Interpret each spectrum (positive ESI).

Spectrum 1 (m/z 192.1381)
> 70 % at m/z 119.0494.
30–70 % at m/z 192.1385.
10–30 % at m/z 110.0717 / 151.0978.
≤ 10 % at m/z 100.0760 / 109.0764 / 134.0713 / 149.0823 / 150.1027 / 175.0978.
Composition C12H18NO+; not identified further. Likely class: Benzene and substituted derivatives. Retention time: 12.8 min.
Peak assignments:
  m/z 100.0760 C5H10NO+ (loss of C7H8)
  m/z 119.0494 C8H7O+ (loss of C4H11N)
  m/z 192.1385 precursor

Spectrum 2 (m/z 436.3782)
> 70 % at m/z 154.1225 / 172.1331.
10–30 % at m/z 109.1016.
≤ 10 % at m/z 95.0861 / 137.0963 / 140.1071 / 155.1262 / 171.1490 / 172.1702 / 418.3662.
C27H50NO3+; most likely C27H49NO3 as [M+H]+. No structure assigned. Retention time: 12.5 min.
Peak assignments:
  m/z 95.0861 C7H11+
  m/z 109.1016 C8H13+
  m/z 137.0963 C9H13O+
  m/z 154.1225 C9H16NO+
  m/z 172.1331 C9H18NO2+
  m/z 172.1702 C10H22NO+

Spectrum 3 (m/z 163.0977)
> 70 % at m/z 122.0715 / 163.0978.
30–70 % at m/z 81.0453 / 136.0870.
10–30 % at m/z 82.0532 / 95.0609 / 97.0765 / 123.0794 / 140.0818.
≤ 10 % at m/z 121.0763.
Composition C8H11N4+; not identified further. Retention time: 12.6 min.
Peak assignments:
  m/z 81.0453 C4H5N2+ (loss of C4H6N2)
  m/z 95.0609 C5H7N2+ (loss of C3H4N2)
  m/z 97.0765 C5H9N2+ (loss of C3H2N2)
  m/z 121.0763 C7H9N2+ (loss of CH2N2)
  m/z 122.0715 C6H8N3+ (loss of C2H3N)
  m/z 123.0794 C6H9N3+•
  m/z 136.0870 C7H10N3+ (loss of HCN)
  m/z 163.0978 precursor

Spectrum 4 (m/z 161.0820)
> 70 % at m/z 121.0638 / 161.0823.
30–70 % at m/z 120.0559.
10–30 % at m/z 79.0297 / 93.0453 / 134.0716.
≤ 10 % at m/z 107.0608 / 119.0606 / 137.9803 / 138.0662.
Composition C8H9N4+; not identified further. Retention time: 12.9 min.
Peak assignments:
  m/z 79.0297 C4H3N2+ (loss of C4H6N2)
  m/z 93.0453 C5H5N2+ (loss of C3H4N2)
  m/z 107.0608 C6H7N2+ (loss of C2H2N2)
  m/z 119.0606 C7H7N2+ (loss of CH2N2)
  m/z 120.0559 C6H6N3+ (loss of C2H3N)
  m/z 121.0638 C6H7N3+•
  m/z 134.0716 C7H8N3+ (loss of HCN)
  m/z 161.0823 precursor

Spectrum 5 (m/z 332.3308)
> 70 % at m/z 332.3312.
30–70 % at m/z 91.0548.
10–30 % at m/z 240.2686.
Benzyl-dimethyl-tetradecylammonium, CCCCCCCCCCCCCC[N+](C)(C)Cc1ccccc1 or a close isomer (C23H42N, [M]+). Likely class: Benzene and substituted derivatives. Retention time: 12.8 min.
Structure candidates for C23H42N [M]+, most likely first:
  Benzyl-dimethyl-tetradecylammonium, CCCCCCCCCCCCCC[N+](C)(C)Cc1ccccc1 49%
  other 51%
Peak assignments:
  m/z 91.0548 C7H7+
  m/z 240.2686 C16H34N+ (loss of C7H8)
  m/z 332.3312 precursor

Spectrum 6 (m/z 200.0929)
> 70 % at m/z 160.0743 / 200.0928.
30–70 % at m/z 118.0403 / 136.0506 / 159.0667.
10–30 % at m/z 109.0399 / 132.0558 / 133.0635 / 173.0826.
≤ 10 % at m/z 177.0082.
Composition C10H10N5+; not identified further. Retention time: 12.6 min.
Peak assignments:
  m/z 118.0403 C6H4N3+ (loss of C4H6N2)
  m/z 132.0558 C7H6N3+ (loss of C3H4N2)
  m/z 133.0635 C7H7N3+•
  m/z 159.0667 C8H7N4+ (loss of C2H3N)
  m/z 160.0743 C8H8N4+•
  m/z 173.0826 C9H9N4+ (loss of HCN)
  m/z 200.0928 precursor

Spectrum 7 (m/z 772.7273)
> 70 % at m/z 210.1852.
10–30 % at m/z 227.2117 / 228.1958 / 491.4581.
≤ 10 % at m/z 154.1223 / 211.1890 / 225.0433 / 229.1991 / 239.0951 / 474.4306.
Unassigned. Retention time: 12.5 min.

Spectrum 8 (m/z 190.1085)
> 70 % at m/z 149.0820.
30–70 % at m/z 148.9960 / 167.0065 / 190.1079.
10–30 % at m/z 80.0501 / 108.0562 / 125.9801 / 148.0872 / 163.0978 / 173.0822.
Composition C9H12N5+; not identified further. Retention time: 12.6 min.
Peak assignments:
  m/z 80.0501 C5H6N+
  m/z 108.0562 C5H6N3+ (loss of C4H6N2)
  m/z 148.0872 C8H10N3+ (loss of CH2N2)
  m/z 149.0820 C7H9N4+ (loss of C2H3N)
  m/z 163.0978 C8H11N4+ (loss of HCN)
  m/z 173.0822 C9H9N4+ (loss of NH3)
  m/z 190.1079 precursor

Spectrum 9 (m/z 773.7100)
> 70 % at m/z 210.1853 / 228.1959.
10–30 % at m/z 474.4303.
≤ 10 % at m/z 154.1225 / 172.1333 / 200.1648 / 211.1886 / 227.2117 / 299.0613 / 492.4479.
Unknown. Retention time: 12.6 min.

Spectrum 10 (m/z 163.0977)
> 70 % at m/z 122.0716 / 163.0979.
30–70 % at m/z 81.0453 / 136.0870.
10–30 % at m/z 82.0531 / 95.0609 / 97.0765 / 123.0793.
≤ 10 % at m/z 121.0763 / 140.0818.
Composition C8H11N4+; not identified further. Retention time: 12.9 min.
Peak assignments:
  m/z 81.0453 C4H5N2+ (loss of C4H6N2)
  m/z 95.0609 C5H7N2+ (loss of C3H4N2)
  m/z 97.0765 C5H9N2+ (loss of C3H2N2)
  m/z 121.0763 C7H9N2+ (loss of CH2N2)
  m/z 122.0716 C6H8N3+ (loss of C2H3N)
  m/z 123.0793 C6H9N3+•
  m/z 136.0870 C7H10N3+ (loss of HCN)
  m/z 163.0979 precursor

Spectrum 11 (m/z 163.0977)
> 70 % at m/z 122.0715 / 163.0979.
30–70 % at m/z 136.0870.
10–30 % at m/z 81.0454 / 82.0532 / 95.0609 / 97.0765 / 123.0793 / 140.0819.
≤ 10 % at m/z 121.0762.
Composition C8H11N4+; not identified further. Retention time: 12.7 min.
Peak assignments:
  m/z 81.0454 C4H5N2+ (loss of C4H6N2)
  m/z 95.0609 C5H7N2+ (loss of C3H4N2)
  m/z 97.0765 C5H9N2+ (loss of C3H2N2)
  m/z 121.0762 C7H9N2+ (loss of CH2N2)
  m/z 122.0715 C6H8N3+ (loss of C2H3N)
  m/z 123.0793 C6H9N3+•
  m/z 136.0870 C7H10N3+ (loss of HCN)
  m/z 163.0979 precursor

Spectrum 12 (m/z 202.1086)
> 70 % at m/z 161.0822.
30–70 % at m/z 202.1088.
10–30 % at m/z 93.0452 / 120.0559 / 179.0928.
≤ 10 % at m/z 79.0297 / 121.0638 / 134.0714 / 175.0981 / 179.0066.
Composition C10H12N5+; not identified further. Retention time: 12.8 min.
Peak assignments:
  m/z 79.0297 C4H3N2+
  m/z 93.0452 C5H5N2+
  m/z 120.0559 C6H6N3+ (loss of C4H6N2)
  m/z 134.0714 C7H8N3+ (loss of C3H4N2)
  m/z 161.0822 C8H9N4+ (loss of C2H3N)
  m/z 175.0981 C9H11N4+ (loss of HCN)
  m/z 202.1088 precursor

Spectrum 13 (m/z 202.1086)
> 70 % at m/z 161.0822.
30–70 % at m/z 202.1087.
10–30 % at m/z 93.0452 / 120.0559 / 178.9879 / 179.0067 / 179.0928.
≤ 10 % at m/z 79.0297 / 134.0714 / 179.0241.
Composition C10H12N5+; not identified further. Retention time: 12.9 min.
Peak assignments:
  m/z 79.0297 C4H3N2+
  m/z 93.0452 C5H5N2+
  m/z 120.0559 C6H6N3+ (loss of C4H6N2)
  m/z 134.0714 C7H8N3+ (loss of C3H4N2)
  m/z 161.0822 C8H9N4+ (loss of C2H3N)
  m/z 202.1087 precursor

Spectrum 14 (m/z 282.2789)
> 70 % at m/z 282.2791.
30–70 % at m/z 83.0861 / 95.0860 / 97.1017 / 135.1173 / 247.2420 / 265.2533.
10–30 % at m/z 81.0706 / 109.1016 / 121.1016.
Composition C18H36NO+; not identified further. Likely class: Fatty Acyls. Retention time: 12.8 min.
Peak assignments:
  m/z 81.0706 C6H9+
  m/z 83.0861 C6H11+
  m/z 95.0860 C7H11+
  m/z 97.1017 C7H13+
  m/z 109.1016 C8H13+
  m/z 121.1016 C9H13+
  m/z 135.1173 C10H15+
  m/z 247.2420 C18H31+ (loss of H2O + NH3)
  m/z 265.2533 C18H33O+ (loss of NH3)
  m/z 282.2791 precursor

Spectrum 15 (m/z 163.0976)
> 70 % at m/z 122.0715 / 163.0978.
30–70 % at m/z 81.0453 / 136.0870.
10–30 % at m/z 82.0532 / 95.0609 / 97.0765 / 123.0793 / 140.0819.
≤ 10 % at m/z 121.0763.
Composition C8H11N4+; not identified further. Retention time: 12.9 min.
Peak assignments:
  m/z 81.0453 C4H5N2+ (loss of C4H6N2)
  m/z 95.0609 C5H7N2+ (loss of C3H4N2)
  m/z 97.0765 C5H9N2+ (loss of C3H2N2)
  m/z 121.0763 C7H9N2+ (loss of CH2N2)
  m/z 122.0715 C6H8N3+ (loss of C2H3N)
  m/z 123.0793 C6H9N3+•
  m/z 136.0870 C7H10N3+ (loss of HCN)
  m/z 163.0978 precursor

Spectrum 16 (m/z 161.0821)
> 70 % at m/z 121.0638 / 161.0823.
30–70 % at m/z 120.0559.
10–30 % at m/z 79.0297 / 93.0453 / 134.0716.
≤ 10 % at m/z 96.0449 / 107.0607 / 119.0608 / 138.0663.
Composition C8H9N4+; not identified further. Retention time: 12.7 min.
Peak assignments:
  m/z 79.0297 C4H3N2+ (loss of C4H6N2)
  m/z 93.0453 C5H5N2+ (loss of C3H4N2)
  m/z 107.0607 C6H7N2+ (loss of C2H2N2)
  m/z 119.0608 C7H7N2+ (loss of CH2N2)
  m/z 120.0559 C6H6N3+ (loss of C2H3N)
  m/z 121.0638 C6H7N3+•
  m/z 134.0716 C7H8N3+ (loss of HCN)
  m/z 161.0823 precursor

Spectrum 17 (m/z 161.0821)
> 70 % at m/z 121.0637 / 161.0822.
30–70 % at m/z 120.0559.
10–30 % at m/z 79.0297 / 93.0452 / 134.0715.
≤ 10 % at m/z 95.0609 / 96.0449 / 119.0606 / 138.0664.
Composition C8H9N4+; not identified further. Retention time: 12.5 min.
Peak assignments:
  m/z 79.0297 C4H3N2+ (loss of C4H6N2)
  m/z 93.0452 C5H5N2+ (loss of C3H4N2)
  m/z 95.0609 C5H7N2+ (loss of C3H2N2)
  m/z 119.0606 C7H7N2+ (loss of CH2N2)
  m/z 120.0559 C6H6N3+ (loss of C2H3N)
  m/z 121.0637 C6H7N3+•
  m/z 134.0715 C7H8N3+ (loss of HCN)
  m/z 161.0822 precursor

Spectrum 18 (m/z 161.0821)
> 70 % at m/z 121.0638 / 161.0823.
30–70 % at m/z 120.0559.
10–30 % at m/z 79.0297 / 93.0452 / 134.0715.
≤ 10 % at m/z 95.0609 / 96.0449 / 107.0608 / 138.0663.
Composition C8H9N4+; not identified further. Retention time: 12.8 min.
Peak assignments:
  m/z 79.0297 C4H3N2+ (loss of C4H6N2)
  m/z 93.0452 C5H5N2+ (loss of C3H4N2)
  m/z 95.0609 C5H7N2+ (loss of C3H2N2)
  m/z 107.0608 C6H7N2+ (loss of C2H2N2)
  m/z 120.0559 C6H6N3+ (loss of C2H3N)
  m/z 121.0638 C6H7N3+•
  m/z 134.0715 C7H8N3+ (loss of HCN)
  m/z 161.0823 precursor

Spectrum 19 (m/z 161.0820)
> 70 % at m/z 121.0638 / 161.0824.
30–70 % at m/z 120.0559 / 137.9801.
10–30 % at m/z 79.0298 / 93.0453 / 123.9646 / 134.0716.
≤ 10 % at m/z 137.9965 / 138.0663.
Composition C8H9N4+; not identified further. Retention time: 13.0 min.
Peak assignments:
  m/z 79.0298 C4H3N2+ (loss of C4H6N2)
  m/z 93.0453 C5H5N2+ (loss of C3H4N2)
  m/z 120.0559 C6H6N3+ (loss of C2H3N)
  m/z 121.0638 C6H7N3+•
  m/z 134.0716 C7H8N3+ (loss of HCN)
  m/z 161.0824 precursor

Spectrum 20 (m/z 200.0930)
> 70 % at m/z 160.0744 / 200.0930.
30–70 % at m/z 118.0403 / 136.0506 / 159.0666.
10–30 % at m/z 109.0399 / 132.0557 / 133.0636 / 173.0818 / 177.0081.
Composition C10H10N5+; not identified further. Retention time: 12.7 min.
Peak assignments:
  m/z 118.0403 C6H4N3+ (loss of C4H6N2)
  m/z 132.0557 C7H6N3+ (loss of C3H4N2)
  m/z 133.0636 C7H7N3+•
  m/z 159.0666 C8H7N4+ (loss of C2H3N)
  m/z 160.0744 C8H8N4+•
  m/z 173.0818 C9H9N4+ (loss of HCN)
  m/z 200.0930 precursor

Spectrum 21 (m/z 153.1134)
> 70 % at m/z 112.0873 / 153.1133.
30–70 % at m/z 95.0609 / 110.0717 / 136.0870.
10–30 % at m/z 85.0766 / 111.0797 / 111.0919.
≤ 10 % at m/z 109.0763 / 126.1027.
Composition C7H13N4+; not identified further. Retention time: 12.7 min.
Peak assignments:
  m/z 85.0766 C4H9N2+ (loss of C3H4N2)
  m/z 95.0609 C5H7N2+ (loss of C2H6N2)
  m/z 109.0763 C6H9N2+ (loss of CH4N2)
  m/z 110.0717 C5H8N3+ (loss of C2H5N)
  m/z 111.0919 C6H11N2+ (loss of CH2N2)
  m/z 112.0873 C5H10N3+ (loss of C2H3N)
  m/z 126.1027 C6H12N3+ (loss of HCN)
  m/z 136.0870 C7H10N3+ (loss of NH3)
  m/z 153.1133 precursor

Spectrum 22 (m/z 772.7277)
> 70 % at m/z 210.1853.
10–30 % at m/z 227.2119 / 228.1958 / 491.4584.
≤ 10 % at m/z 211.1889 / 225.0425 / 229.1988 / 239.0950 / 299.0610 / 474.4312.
No annotation. Retention time: 12.6 min.

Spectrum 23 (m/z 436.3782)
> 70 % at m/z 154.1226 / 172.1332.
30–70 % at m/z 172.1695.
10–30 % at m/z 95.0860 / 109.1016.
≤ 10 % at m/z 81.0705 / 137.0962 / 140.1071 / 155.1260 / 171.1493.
C27H50NO3+; most likely C27H49NO3 as [M+H]+. No structure assigned. Retention time: 12.6 min.
Peak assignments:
  m/z 81.0705 C6H9+
  m/z 95.0860 C7H11+
  m/z 109.1016 C8H13+
  m/z 137.0962 C9H13O+
  m/z 140.1071 C8H14NO+
  m/z 154.1226 C9H16NO+
  m/z 172.1332 C9H18NO2+
  m/z 172.1695 C10H22NO+

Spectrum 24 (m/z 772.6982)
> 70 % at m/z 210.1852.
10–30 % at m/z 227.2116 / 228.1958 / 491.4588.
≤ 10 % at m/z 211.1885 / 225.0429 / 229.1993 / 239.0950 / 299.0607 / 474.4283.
No confident match or formula. Retention time: 12.6 min.

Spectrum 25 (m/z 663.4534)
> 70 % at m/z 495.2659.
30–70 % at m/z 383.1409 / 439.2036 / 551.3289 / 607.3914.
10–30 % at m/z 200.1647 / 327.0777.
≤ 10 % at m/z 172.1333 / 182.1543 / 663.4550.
Formula C42H63O4P, ion [M+H]+. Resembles Tris(2,4-di-tert-butylphenyl)phosphate (CC(C)(C)c1ccc(OP(=O)(Oc2ccc(C(C)(C)C)cc2C(C)(C)C)Oc2ccc(C(C)(C)C)cc2C(C)(C)C)c(C(C)(C)C)c1) but not peak for peak; possibly an isomer. (Organic acids and derivatives / Organic phosphoric acids and derivatives). Retention time: 12.5 min.
Peak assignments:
  m/z 383.1409 C22H24O4P+
  m/z 439.2036 C26H32O4P+
  m/z 495.2659 C30H40O4P+
  m/z 551.3289 C34H48O4P+
  m/z 607.3914 C38H56O4P+ (loss of C4H8)
  m/z 663.4550 precursor

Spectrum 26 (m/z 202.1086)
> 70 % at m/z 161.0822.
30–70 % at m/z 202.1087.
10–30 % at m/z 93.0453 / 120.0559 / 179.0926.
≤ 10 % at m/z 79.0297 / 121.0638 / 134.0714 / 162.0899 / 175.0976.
Composition C10H12N5+; not identified further. Retention time: 12.6 min.
Peak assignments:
  m/z 79.0297 C4H3N2+
  m/z 93.0453 C5H5N2+
  m/z 120.0559 C6H6N3+ (loss of C4H6N2)
  m/z 134.0714 C7H8N3+ (loss of C3H4N2)
  m/z 161.0822 C8H9N4+ (loss of C2H3N)
  m/z 175.0976 C9H11N4+ (loss of HCN)
  m/z 202.1087 precursor

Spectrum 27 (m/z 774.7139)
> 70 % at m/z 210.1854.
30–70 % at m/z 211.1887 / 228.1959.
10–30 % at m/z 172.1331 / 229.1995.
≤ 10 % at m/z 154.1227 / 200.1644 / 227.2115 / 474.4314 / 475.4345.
Not annotated. Retention time: 12.8 min.

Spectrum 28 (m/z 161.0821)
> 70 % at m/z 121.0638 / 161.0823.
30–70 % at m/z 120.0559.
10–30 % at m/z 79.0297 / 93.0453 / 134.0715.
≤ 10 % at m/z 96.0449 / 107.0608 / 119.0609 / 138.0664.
Composition C8H9N4+; not identified further. Retention time: 12.6 min.
Peak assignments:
  m/z 79.0297 C4H3N2+ (loss of C4H6N2)
  m/z 93.0453 C5H5N2+ (loss of C3H4N2)
  m/z 107.0608 C6H7N2+ (loss of C2H2N2)
  m/z 119.0609 C7H7N2+ (loss of CH2N2)
  m/z 120.0559 C6H6N3+ (loss of C2H3N)
  m/z 121.0638 C6H7N3+•
  m/z 134.0715 C7H8N3+ (loss of HCN)
  m/z 161.0823 precursor

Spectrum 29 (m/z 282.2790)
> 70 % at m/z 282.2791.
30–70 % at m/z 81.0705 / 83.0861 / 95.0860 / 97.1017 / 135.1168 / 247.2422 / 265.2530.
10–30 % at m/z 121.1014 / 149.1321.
Composition C18H36NO+; not identified further. Likely class: Fatty Acyls. Possibly formed in the source. Retention time: 12.5 min.
Peak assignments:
  m/z 81.0705 C6H9+
  m/z 83.0861 C6H11+
  m/z 95.0860 C7H11+
  m/z 97.1017 C7H13+
  m/z 121.1014 C9H13+
  m/z 135.1168 C10H15+
  m/z 149.1321 C11H17+
  m/z 247.2422 C18H31+ (loss of H2O + NH3)
  m/z 265.2530 C18H33O+ (loss of NH3)
  m/z 282.2791 precursor

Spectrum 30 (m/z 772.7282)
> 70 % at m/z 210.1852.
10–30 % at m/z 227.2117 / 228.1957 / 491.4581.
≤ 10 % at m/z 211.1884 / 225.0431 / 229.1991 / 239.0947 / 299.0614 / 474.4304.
Unassigned. Retention time: 12.7 min.

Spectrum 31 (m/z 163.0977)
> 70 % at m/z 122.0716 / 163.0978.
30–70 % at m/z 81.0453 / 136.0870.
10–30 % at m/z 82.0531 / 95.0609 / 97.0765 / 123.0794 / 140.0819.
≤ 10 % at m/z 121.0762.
Composition C8H11N4+; not identified further. Retention time: 12.7 min.
Peak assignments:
  m/z 81.0453 C4H5N2+ (loss of C4H6N2)
  m/z 95.0609 C5H7N2+ (loss of C3H4N2)
  m/z 97.0765 C5H9N2+ (loss of C3H2N2)
  m/z 121.0762 C7H9N2+ (loss of CH2N2)
  m/z 122.0716 C6H8N3+ (loss of C2H3N)
  m/z 123.0794 C6H9N3+•
  m/z 136.0870 C7H10N3+ (loss of HCN)
  m/z 163.0978 precursor

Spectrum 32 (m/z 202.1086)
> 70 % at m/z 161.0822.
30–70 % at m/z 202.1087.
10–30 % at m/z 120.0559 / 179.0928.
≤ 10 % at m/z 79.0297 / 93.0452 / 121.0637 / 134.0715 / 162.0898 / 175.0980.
Composition C10H12N5+; not identified further. Retention time: 12.7 min.
Peak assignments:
  m/z 79.0297 C4H3N2+
  m/z 93.0452 C5H5N2+
  m/z 120.0559 C6H6N3+ (loss of C4H6N2)
  m/z 134.0715 C7H8N3+ (loss of C3H4N2)
  m/z 161.0822 C8H9N4+ (loss of C2H3N)
  m/z 175.0980 C9H11N4+ (loss of HCN)
  m/z 202.1087 precursor

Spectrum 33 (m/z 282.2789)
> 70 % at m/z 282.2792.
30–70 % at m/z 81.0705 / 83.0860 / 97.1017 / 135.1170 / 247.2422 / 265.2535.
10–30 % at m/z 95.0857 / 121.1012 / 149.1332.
Composition C18H36NO+; not identified further. Likely class: Fatty Acyls. Retention time: 12.9 min.
Peak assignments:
  m/z 81.0705 C6H9+
  m/z 83.0860 C6H11+
  m/z 95.0857 C7H11+
  m/z 97.1017 C7H13+
  m/z 121.1012 C9H13+
  m/z 135.1170 C10H15+
  m/z 149.1332 C11H17+
  m/z 247.2422 C18H31+ (loss of H2O + NH3)
  m/z 265.2535 C18H33O+ (loss of NH3)
  m/z 282.2792 precursor

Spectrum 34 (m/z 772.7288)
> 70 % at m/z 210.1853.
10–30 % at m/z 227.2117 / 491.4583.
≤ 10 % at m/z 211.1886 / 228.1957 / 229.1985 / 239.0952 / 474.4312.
No confident match or formula. Retention time: 13.0 min.

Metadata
Source given for the study: environmental samples
Mass spectrometer: Q Exactive
Preparation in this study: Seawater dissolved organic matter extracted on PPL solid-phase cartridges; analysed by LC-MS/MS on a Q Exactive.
Setting: coastal survey (MBHUI)
Material: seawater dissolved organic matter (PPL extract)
Extract: PPL solid phase extraction
Title: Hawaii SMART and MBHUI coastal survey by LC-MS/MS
